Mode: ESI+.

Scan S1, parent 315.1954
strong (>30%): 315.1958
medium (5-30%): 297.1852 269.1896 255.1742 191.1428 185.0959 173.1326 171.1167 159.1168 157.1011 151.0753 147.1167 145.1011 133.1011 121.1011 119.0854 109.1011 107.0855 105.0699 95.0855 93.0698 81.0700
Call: Ion formula C20H27O3+; adduct and structure open. Estimated probability 1.00. Elutes at 637 s.
Peak formulas, by exact mass: 315.1958 C20H27O3+ (precursor) | 297.1852 C20H25O2+ | 269.1896 C19H25O+ | 255.1742 C18H23O+ | 191.1428 C13H19O+ | 185.0959 C13H13O+ | 173.1326 C13H17+ | 171.1167 C13H15+ | 159.1168 C12H15+ | 157.1011 C12H13+ | 151.0753 C9H11O2+ | 147.1167 C11H15+ | 145.1011 C11H13+ | 133.1011 C10H13+ | 119.0854 C9H11+ | 109.1011 C8H13+ | 107.0855 C8H11+ | 105.0699 C8H9+ | 95.0855 C7H11+ | 93.0698 C7H9+ | 81.0700 C6H9+

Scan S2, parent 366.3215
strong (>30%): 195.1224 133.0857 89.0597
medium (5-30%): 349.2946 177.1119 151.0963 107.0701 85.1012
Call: Likely formula C19H40O5 ([M+NH4]+, ion C19H44NO5+). Likely class: Organooxygen compounds. Estimated probability 0.99. Elutes at 639 s.
Chance of each structure for C19H40O5 [M+NH4]+: 2-[2-[2-(2-undecoxyethoxy)ethoxy]ethoxy]ethanol, CCCCCCCCCCCOCCOCCOCCOCCO, p=0.49 | none of these, p=0.51
Peak formulas, by exact mass: 349.2946 C19H41O5+ | 195.1224 C8H19O5+ | 151.0963 C6H15O4+ | 107.0701 C4H11O3+ | 85.1012 C6H13+

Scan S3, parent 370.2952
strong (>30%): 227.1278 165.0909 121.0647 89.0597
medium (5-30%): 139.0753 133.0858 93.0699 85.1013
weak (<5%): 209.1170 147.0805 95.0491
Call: Likely formula C21H36O4 ([M+NH4]+, ion C21H40NO4+). Likely class: Phenol ethers. Estimated probability 0.99. Elutes at 645 s.
Chance of each structure for C21H36O4 [M+NH4]+: CCCCCCC(C)(C)c1ccc(OCCOCCOCCO)cc1, p=0.29 | none of these, p=0.71
Peak formulas, by exact mass: 227.1278 C12H19O4+ | 165.0909 C10H13O2+ | 147.0805 C10H11O+ | 139.0753 C8H11O2+ | 121.0647 C8H9O+ | 95.0491 C6H7O+ | 93.0699 C7H9+ | 85.1013 C6H13+

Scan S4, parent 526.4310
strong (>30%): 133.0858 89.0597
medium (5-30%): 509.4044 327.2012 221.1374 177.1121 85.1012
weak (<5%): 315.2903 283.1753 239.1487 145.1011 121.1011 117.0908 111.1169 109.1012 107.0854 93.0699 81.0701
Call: Likely formula C27H56O8 ([M+NH4]+, ion C27H60NO8+). Likely class: Organooxygen compounds. Estimated probability 0.94. Elutes at 651 s.
Chance of each structure for C27H56O8 [M+NH4]+: CCCCCCCCCCCCCOCCOCCOCCOCCOCCOCCOCCO, p=0.19 | CCCCCCCCCCCC(C)OCCOCCOCCOCCOCCOCCOCCO (in silico), p=0.10 | none of these, p=0.71
Peak formulas, by exact mass: 509.4044 C27H57O8+ | 327.2012 C14H31O8+ | 283.1753 C12H27O7+ | 239.1487 C10H23O6+ | 145.1011 C11H13+ | 117.0908 C6H13O2+ | 111.1169 C8H15+ | 109.1012 C8H13+ | 107.0854 C8H11+ | 93.0699 C7H9+ | 85.1012 C6H13+ | 81.0701 C6H9+

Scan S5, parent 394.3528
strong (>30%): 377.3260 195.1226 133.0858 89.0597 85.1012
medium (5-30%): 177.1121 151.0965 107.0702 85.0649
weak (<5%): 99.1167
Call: Likely formula C21H44O5 ([M+NH4]+, ion C21H48NO5+). Likely class: Organooxygen compounds. Estimated probability 0.93. Elutes at 653 s.
Chance of each structure for C21H44O5 [M+NH4]+: 2-[2-[2-(2-tridecoxyethoxy)ethoxy]ethoxy]ethanol, CCCCCCCCCCCCCOCCOCCOCCOCCO, p=0.13 | 2-[2-[2-(2-tridecan-7-yloxyethoxy)ethoxy]ethoxy]ethanol, CCCCCCC(CCCCCC)OCCOCCOCCOCCO, p=0.06 | CCCCCCCCCCCC(C)OCCOCCOCCOCCO (in silico), p=0.04 | none of these, p=0.77
Peak formulas, by exact mass: 377.3260 C21H45O5+ | 195.1226 C8H19O5+ | 151.0965 C6H15O4+ | 107.0702 C4H11O3+ | 99.1167 C7H15+ | 85.1012 C6H13+ | 85.0649 C5H9O+

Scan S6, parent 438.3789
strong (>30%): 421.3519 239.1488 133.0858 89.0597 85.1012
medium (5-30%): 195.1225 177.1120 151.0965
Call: Likely formula C23H48O6 ([M+NH4]+, ion C23H52NO6+). Likely class: Organooxygen compounds. Estimated probability 0.99. Elutes at 654 s.
Chance of each structure for C23H48O6 [M+NH4]+: 2-[2-[2-[2-(2-tridecoxyethoxy)ethoxy]ethoxy]ethoxy]ethanol, CCCCCCCCCCCCCOCCOCCOCCOCCOCCO, p=0.30 | none of these, p=0.70
Peak formulas, by exact mass: 421.3519 C23H49O6+ | 239.1488 C10H23O6+ | 195.1225 C8H19O5+ | 151.0965 C6H15O4+ | 85.1012 C6H13+

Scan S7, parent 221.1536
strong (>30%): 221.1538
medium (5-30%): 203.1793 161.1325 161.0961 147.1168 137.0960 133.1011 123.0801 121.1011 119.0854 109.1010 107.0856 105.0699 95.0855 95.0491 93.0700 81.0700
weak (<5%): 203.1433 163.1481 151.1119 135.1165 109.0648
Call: Ion formula C14H21O2+; adduct and structure open. Estimated probability 0.99. Elutes at 655 s.
Peak formulas, by exact mass: 221.1538 C14H21O2+ (precursor) | 203.1433 C14H19O+ | 163.1481 C12H19+ | 161.1325 C12H17+ | 161.0961 C11H13O+ | 151.1119 C10H15O+ | 147.1168 C11H15+ | 137.0960 C9H13O+ | 135.1165 C10H15+ | 133.1011 C10H13+ | 123.0801 C8H11O+ | 119.0854 C9H11+ | 109.1010 C8H13+ | 109.0648 C7H9O+ | 107.0856 C8H11+ | 105.0699 C8H9+ | 95.0855 C7H11+ | 95.0491 C6H7O+ | 93.0700 C7H9+ | 81.0700 C6H9+

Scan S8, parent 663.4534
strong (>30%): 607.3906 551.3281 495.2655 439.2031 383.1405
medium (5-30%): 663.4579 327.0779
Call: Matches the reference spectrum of Tris(2,4-di-tert-butylphenyl)phosphate. Formula C42H63O4P, ion [M+H]+, structure CC(C)(C)c1ccc(OP(=O)(Oc2ccc(C(C)(C)C)cc2C(C)(C)C)Oc2ccc(C(C)(C)C)cc2C(C)(C)C)c(C(C)(C)C)c1. Compound class: Organic acids and derivatives > Organic phosphoric acids and derivatives. Elutes at 657 s.
Peak formulas, by exact mass: 663.4579 C42H64O4P+ (precursor) | 607.3906 C38H56O4P+ | 551.3281 C34H48O4P+ | 495.2655 C30H40O4P+ | 439.2031 C26H32O4P+ | 383.1405 C22H24O4P+

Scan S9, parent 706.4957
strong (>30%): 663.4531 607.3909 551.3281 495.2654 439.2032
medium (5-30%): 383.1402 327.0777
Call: Unknown. Elutes at 672 s.

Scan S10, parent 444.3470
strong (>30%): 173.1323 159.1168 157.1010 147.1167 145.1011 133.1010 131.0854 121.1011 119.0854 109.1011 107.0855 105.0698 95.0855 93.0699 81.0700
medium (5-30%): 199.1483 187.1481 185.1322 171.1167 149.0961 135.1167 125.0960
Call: Ion formula C28H46NO3+; adduct and structure open. Estimated probability 0.99. Elutes at 676 s.
Peak formulas, by exact mass: 199.1483 C15H19+ | 187.1481 C14H19+ | 185.1322 C14H17+ | 173.1323 C13H17+ | 171.1167 C13H15+ | 159.1168 C12H15+ | 157.1010 C12H13+ | 149.0961 C10H13O+ | 147.1167 C11H15+ | 145.1011 C11H13+ | 135.1167 C10H15+ | 133.1010 C10H13+ | 131.0854 C10H11+ | 125.0960 C8H13O+ | 119.0854 C9H11+ | 109.1011 C8H13+ | 107.0855 C8H11+ | 105.0698 C8H9+ | 95.0855 C7H11+ | 93.0699 C7H9+ | 81.0700 C6H9+

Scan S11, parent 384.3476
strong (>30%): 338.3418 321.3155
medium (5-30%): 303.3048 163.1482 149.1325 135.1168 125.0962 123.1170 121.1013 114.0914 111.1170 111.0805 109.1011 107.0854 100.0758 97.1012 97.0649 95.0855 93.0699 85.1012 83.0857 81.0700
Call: Likely formula C23H45NO3 ([M+H]+, ion C23H46NO3+). Estimated probability 0.98. Elutes at 691 s.
Chance of each structure for C23H45NO3 [M+H]+: 23-amino-23-oxotricosanoic acid, NC(=O)CCCCCCCCCCCCCCCCCCCCCC(=O)O, p=0.14 | none of these, p=0.86
Peak formulas, by exact mass: 338.3418 C22H44NO+ | 321.3155 C22H41O+ | 303.3048 C22H39+ | 163.1482 C12H19+ | 149.1325 C11H17+ | 135.1168 C10H15+ | 125.0962 C8H13O+ | 123.1170 C9H15+ | 114.0914 C6H12NO+ | 111.1170 C8H15+ | 111.0805 C7H11O+ | 109.1011 C8H13+ | 107.0854 C8H11+ | 100.0758 C5H10NO+ | 97.1012 C7H13+ | 97.0649 C6H9O+ | 95.0855 C7H11+ | 93.0699 C7H9+ | 85.1012 C6H13+ | 83.0857 C6H11+ | 81.0700 C6H9+

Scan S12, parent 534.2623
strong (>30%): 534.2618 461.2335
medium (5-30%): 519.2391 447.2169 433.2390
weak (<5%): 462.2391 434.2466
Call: No annotation. Elutes at 697 s.

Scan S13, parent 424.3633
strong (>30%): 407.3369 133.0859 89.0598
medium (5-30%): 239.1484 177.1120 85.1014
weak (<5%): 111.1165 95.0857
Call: Laureth-5, CCCCCCCCCCCCOCCOCCOCCOCCOCCO or a close isomer (C22H46O6, [M+NH4]+). Likely class: Organooxygen compounds. Estimated probability 0.93. Elutes at 701 s.
Chance of each structure for C22H46O6 [M+NH4]+: Laureth-5, CCCCCCCCCCCCOCCOCCOCCOCCOCCO, p=0.40 | none of these, p=0.60
Peak formulas, by exact mass: 407.3369 C22H47O6+ | 239.1484 C10H23O6+ | 111.1165 C8H15+ | 95.0857 C7H11+ | 85.1014 C6H13+

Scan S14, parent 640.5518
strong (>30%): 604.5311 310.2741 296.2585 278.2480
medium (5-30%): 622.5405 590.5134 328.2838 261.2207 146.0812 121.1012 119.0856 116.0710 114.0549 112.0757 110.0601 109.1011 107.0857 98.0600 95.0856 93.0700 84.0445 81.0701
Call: Ion formula C38H74NO6+; adduct and structure open. Estimated probability 0.98. Elutes at 706 s.
Peak formulas, by exact mass: 622.5405 C38H72NO5+ | 604.5311 C38H70NO4+ | 590.5134 C37H68NO4+ | 328.2838 C19H38NO3+ | 310.2741 C19H36NO2+ | 296.2585 C18H34NO2+ | 278.2480 C18H32NO+ | 261.2207 C18H29O+ | 146.0812 C6H12NO3+ | 119.0856 C9H11+ | 116.0710 C5H10NO2+ | 114.0549 C5H8NO2+ | 112.0757 C6H10NO+ | 110.0601 C6H8NO+ | 109.1011 C8H13+ | 107.0857 C8H11+ | 98.0600 C5H8NO+ | 95.0856 C7H11+ | 93.0700 C7H9+ | 84.0445 C4H6NO+ | 81.0701 C6H9+

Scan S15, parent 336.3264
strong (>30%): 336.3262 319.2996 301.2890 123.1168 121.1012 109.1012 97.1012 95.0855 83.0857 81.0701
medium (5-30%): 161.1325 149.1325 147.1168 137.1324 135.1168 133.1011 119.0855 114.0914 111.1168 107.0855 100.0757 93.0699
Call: Likely formula C22H41NO ([M+H]+, ion C22H42NO+). Estimated probability 0.95. Elutes at 708 s.
Peak formulas, by exact mass: 336.3262 C22H42NO+ (precursor) | 319.2996 C22H39O+ | 301.2890 C22H37+ | 161.1325 C12H17+ | 149.1325 C11H17+ | 147.1168 C11H15+ | 137.1324 C10H17+ | 135.1168 C10H15+ | 133.1011 C10H13+ | 123.1168 C9H15+ | 119.0855 C9H11+ | 114.0914 C6H12NO+ | 111.1168 C8H15+ | 109.1012 C8H13+ | 107.0855 C8H11+ | 100.0757 C5H10NO+ | 97.1012 C7H13+ | 95.0855 C7H11+ | 93.0699 C7H9+ | 83.0857 C6H11+ | 81.0701 C6H9+

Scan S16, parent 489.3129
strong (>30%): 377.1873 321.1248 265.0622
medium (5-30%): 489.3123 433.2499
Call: Likely formula C29H45O4P ([M+H]+, ion C29H46O4P+). Likely class: Organic phosphoric acids and derivatives. Estimated probability 0.95. Elutes at 716 s.
Chance of each structure for C29H45O4P [M+H]+: bis(2,4-ditert-butylphenyl) methyl phosphate, COP(=O)(Oc1ccc(C(C)(C)C)cc1C(C)(C)C)Oc1ccc(C(C)(C)C)cc1C(C)(C)C, p=0.30 | Cc1cc(C(C)(C)C)c(OP(=O)(O)Oc2ccc(C(C)(C)C)cc2C(C)(C)C)c(C(C)(C)C)c1 (in silico), p=0.08 | none of these, p=0.62
Peak formulas, by exact mass: 489.3123 C29H46O4P+ (precursor) | 433.2499 C25H38O4P+ | 377.1873 C21H30O4P+ | 321.1248 C17H22O4P+ | 265.0622 C13H14O4P+

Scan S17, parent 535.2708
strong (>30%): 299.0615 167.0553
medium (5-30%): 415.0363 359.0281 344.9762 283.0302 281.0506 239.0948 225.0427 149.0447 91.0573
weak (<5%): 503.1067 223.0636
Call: No annotation. Elutes at 724 s.

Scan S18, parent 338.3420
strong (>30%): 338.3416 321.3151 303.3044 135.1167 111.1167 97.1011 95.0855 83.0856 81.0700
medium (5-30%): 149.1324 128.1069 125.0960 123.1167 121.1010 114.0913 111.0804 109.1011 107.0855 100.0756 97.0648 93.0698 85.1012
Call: Ion formula C22H44NO+; adduct and structure open. Likely class: Fatty Acyls. May be an in-source fragment. Estimated probability 1.00. Elutes at 747 s.
Peak formulas, by exact mass: 338.3416 C22H44NO+ (precursor) | 321.3151 C22H41O+ | 303.3044 C22H39+ | 149.1324 C11H17+ | 135.1167 C10H15+ | 128.1069 C7H14NO+ | 125.0960 C8H13O+ | 123.1167 C9H15+ | 114.0913 C6H12NO+ | 111.1167 C8H15+ | 111.0804 C7H11O+ | 109.1011 C8H13+ | 107.0855 C8H11+ | 100.0756 C5H10NO+ | 97.1011 C7H13+ | 97.0648 C6H9O+ | 95.0855 C7H11+ | 93.0698 C7H9+ | 85.1012 C6H13+ | 83.0856 C6H11+ | 81.0700 C6H9+

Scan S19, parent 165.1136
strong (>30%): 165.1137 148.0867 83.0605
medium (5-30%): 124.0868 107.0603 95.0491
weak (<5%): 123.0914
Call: Ion formula C8H13N4+; adduct and structure open. Estimated probability 1.00. Elutes at 748 s.
Peak formulas, by exact mass: 165.1137 C8H13N4+ (precursor) | 148.0867 C8H10N3+ | 124.0868 C6H10N3+ | 123.0914 C7H11N2+ | 107.0603 C6H7N2+ | 83.0605 C4H7N2+

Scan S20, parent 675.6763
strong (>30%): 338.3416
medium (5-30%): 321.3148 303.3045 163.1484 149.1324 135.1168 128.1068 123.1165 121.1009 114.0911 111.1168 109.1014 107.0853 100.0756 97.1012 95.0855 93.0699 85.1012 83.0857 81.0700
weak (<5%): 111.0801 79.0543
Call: Ion formula C44H87N2O2+; adduct and structure open. Likely class: Fatty Acyls. Estimated probability 0.99. Elutes at 750 s.
Peak formulas, by exact mass: 338.3416 C22H44NO+ | 321.3148 C22H41O+ | 303.3045 C22H39+ | 163.1484 C12H19+ | 149.1324 C11H17+ | 135.1168 C10H15+ | 128.1068 C7H14NO+ | 123.1165 C9H15+ | 114.0911 C6H12NO+ | 111.1168 C8H15+ | 111.0801 C7H11O+ | 109.1014 C8H13+ | 107.0853 C8H11+ | 100.0756 C5H10NO+ | 97.1012 C7H13+ | 95.0855 C7H11+ | 93.0699 C7H9+ | 85.1012 C6H13+ | 83.0857 C6H11+ | 81.0700 C6H9+ | 79.0543 C6H7+

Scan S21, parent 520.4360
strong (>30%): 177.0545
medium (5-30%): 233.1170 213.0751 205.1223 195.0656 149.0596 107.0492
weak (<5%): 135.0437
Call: Likely formula C32H54O4 ([M+NH4]+, ion C32H58NO4+). Estimated probability 0.93. Elutes at 767 s.
Peak formulas, by exact mass: 233.1170 C14H17O3+ | 205.1223 C13H17O2+ | 195.0656 C10H11O4+ | 177.0545 C10H9O3+ | 149.0596 C9H9O2+ | 135.0437 C8H7O2+ | 107.0492 C7H7O+

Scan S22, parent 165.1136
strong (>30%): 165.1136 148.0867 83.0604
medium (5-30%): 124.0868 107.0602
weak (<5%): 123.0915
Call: Ion formula C8H13N4+; adduct and structure open. Estimated probability 1.00. Elutes at 784 s.
Peak formulas, by exact mass: 165.1136 C8H13N4+ (precursor) | 148.0867 C8H10N3+ | 124.0868 C6H10N3+ | 123.0915 C7H11N2+ | 107.0602 C6H7N2+ | 83.0604 C4H7N2+

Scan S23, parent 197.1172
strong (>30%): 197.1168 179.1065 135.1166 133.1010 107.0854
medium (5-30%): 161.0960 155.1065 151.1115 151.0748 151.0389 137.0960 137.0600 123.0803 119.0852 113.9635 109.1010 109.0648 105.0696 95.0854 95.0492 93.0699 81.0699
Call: Loliolide, C11H16O3, [M+H]+, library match (level 2). SMILES CC1(C)CC(O)CC2(C)OC(=O)C=C12. Class: Organoheterocyclic compounds / Benzofurans. Elutes at 803 s.
Peak formulas, by exact mass: 197.1168 C11H17O3+ (precursor) | 179.1065 C11H15O2+ | 161.0960 C11H13O+ | 151.1115 C10H15O+ | 151.0748 C9H11O2+ | 137.0960 C9H13O+ | 137.0600 C8H9O2+ | 135.1166 C10H15+ | 133.1010 C10H13+ | 123.0803 C8H11O+ | 119.0852 C9H11+ | 109.1010 C8H13+ | 109.0648 C7H9O+ | 107.0854 C8H11+ | 105.0696 C8H9+ | 95.0854 C7H11+ | 95.0492 C6H7O+ | 93.0699 C7H9+ | 81.0699 C6H9+

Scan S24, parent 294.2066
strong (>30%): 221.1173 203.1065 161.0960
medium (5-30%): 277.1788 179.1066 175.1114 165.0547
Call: Ion formula C17H28NO3+; adduct and structure open. Likely class: Benzene and substituted derivatives. Estimated probability 1.00. Elutes at 811 s.
Peak formulas, by exact mass: 277.1788 C17H25O3+ | 221.1173 C13H17O3+ | 179.1066 C11H15O2+ | 175.1114 C12H15O+ | 165.0547 C9H9O3+ | 161.0960 C11H13O+

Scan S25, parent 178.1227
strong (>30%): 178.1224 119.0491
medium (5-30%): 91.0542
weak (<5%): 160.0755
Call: Ion formula C11H16NO+; adduct and structure open. Estimated probability 1.00. Elutes at 874 s.
Chance of each structure for C11H16NO [M]+: trimethyl(phenacyl)azanium, C[N+](C)(C)CC(=O)c1ccccc1, p=0.50 | none of these, p=0.50
Peak formulas, by exact mass: 178.1224 C11H16NO+ (precursor) | 119.0491 C8H7O+ | 91.0542 C7H7+

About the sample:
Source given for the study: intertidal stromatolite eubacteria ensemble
Instrument: Q Exactive
Preparation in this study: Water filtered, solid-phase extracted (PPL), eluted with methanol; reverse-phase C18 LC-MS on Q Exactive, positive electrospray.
Sample: method: C18 reverse phase, positive ESI, Q Exactive; setting: stromatolite barrage pool; material: pool water (dissolved organic matter); site: S10
Project: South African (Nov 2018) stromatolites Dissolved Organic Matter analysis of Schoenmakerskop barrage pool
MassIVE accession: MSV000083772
